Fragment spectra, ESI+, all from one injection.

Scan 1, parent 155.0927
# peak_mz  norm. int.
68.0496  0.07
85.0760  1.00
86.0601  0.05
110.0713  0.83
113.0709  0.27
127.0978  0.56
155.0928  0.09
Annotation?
Ion C6H11N4O+, likely [M+H]+ of C6H10N4O; structure open. (p = 0.73). Elutes at 156 s.

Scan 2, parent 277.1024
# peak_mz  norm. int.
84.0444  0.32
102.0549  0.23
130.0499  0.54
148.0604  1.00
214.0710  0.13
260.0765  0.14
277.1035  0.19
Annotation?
C10H16N2O7, seen as [M+H]+. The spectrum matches .gamma.-Glutamyl-L-glutamic Acid, NC(CCC(=O)NC(CCC(=O)O)C(=O)O)C(=O)O (MSI level 2). (Organic acids and derivatives > Carboxylic acids and derivatives). Elutes at 157 s.

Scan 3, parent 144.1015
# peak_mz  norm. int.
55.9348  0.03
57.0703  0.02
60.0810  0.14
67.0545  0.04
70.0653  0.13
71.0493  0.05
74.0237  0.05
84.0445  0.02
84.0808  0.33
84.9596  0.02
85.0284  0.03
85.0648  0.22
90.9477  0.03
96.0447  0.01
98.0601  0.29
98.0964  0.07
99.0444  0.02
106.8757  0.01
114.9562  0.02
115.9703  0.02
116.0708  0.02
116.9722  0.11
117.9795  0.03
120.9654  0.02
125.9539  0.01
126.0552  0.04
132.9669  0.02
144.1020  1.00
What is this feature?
Composition C7H14NO2+; not identified further. (p = 0.99). Elutes at 148 s.

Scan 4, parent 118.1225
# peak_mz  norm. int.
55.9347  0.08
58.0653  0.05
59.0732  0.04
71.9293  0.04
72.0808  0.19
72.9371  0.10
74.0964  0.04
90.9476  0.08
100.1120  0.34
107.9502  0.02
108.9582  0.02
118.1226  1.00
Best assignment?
Composition C6H16NO+; not identified further. Likely class: Organonitrogen compounds. (p = 1.00). Elutes at 152 s.
Ranked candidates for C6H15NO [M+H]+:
- N,N-Diethylethanolamine, CCN(CC)CCO (0.33)
- not listed (0.67)

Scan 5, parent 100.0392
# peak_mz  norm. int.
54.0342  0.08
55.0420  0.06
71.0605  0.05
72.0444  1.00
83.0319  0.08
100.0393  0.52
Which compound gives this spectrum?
Ion C4H6NO2+, likely [M+H]+ of C4H5NO2; structure open. (p = 0.94). Elutes at 155 s.
Ranked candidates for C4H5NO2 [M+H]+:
- Succinimide, O=C1CCC(=O)N1 (0.33)
- 5-iminooxolan-2-one, N=C1CCC(=O)O1 (0.12)
- not listed (0.55)

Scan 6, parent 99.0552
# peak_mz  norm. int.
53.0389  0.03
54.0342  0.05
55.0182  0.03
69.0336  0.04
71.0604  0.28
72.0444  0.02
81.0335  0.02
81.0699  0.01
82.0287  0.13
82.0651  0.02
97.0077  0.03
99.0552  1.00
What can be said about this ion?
Composition C4H7N2O+; not identified further. (p = 1.00). Elutes at 153 s.

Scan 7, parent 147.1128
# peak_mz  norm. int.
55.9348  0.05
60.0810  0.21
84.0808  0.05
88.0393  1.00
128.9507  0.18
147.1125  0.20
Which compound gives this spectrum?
Composition C6H15N2O2+; not identified further. (p = 1.00). Elutes at 149 s.
Ranked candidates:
- Carbamylcholine, C[N+](C)(C)CCOC(N)=O as [M]+ (0.43)
- [(2S)-2-amino-2-carboxyethyl]-trimethylazanium, C[N+](C)(C)CC(N)C(=O)O as [M]+ (0.32)
- Mildronate, C[N+](C)(C)NCCC(=O)[O-] as [M+H]+ (0.05)
- not listed (0.20)

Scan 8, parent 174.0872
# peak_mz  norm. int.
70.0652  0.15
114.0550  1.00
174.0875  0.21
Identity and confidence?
Composition C6H12N3O3+; not identified further. (p = 0.99). Elutes at 153 s.
Ranked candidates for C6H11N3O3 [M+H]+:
- 2-oxoarginine, N=C(N)NCCCC(=O)C(=O)O (0.41)
- not listed (0.59)

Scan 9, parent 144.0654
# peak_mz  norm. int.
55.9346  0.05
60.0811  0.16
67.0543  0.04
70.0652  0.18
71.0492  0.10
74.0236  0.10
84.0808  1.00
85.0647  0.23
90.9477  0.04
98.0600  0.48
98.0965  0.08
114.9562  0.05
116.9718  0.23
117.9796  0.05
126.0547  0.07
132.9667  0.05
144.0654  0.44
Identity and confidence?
Composition C6H10NO3+; not identified further. Likely class: Carboxylic acids and derivatives. (p = 0.99). Elutes at 147 s.

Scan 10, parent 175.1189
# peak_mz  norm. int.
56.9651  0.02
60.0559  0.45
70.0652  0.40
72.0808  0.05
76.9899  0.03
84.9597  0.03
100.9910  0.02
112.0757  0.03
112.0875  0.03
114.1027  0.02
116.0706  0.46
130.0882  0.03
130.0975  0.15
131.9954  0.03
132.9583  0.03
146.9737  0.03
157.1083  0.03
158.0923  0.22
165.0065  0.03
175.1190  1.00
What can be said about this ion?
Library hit: Arginine; C6H14N4O2; [M+H]+; N=C(N)NCCCC(N)C(=O)O. Class: Organic acids and derivatives > Carboxylic acids and derivatives. Elutes at 146 s.

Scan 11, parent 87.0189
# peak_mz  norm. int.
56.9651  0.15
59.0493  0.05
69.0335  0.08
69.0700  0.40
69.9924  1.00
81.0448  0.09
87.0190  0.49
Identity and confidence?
Ion C2H3N2O2+, likely [M+H]+ of C2H2N2O2; structure open. (p = 0.92). Elutes at 155 s.

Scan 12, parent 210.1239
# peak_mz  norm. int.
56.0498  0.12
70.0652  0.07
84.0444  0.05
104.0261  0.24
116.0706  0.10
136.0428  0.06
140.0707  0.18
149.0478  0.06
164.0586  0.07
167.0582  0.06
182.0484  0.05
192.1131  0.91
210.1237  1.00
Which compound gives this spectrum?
Composition C10H16N3O2+; not identified further. (p = 0.94). Elutes at 159 s.

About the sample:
Organism: Homo sapiens
Preparation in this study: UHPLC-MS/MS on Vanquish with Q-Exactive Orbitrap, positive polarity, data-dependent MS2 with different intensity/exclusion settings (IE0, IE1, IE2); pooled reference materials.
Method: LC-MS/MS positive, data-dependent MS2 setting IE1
Material: serum (reference material SRM 909c)
Dataset: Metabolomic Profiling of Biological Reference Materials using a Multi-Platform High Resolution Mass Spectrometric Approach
Keywords: Metabolomics, Biofluid
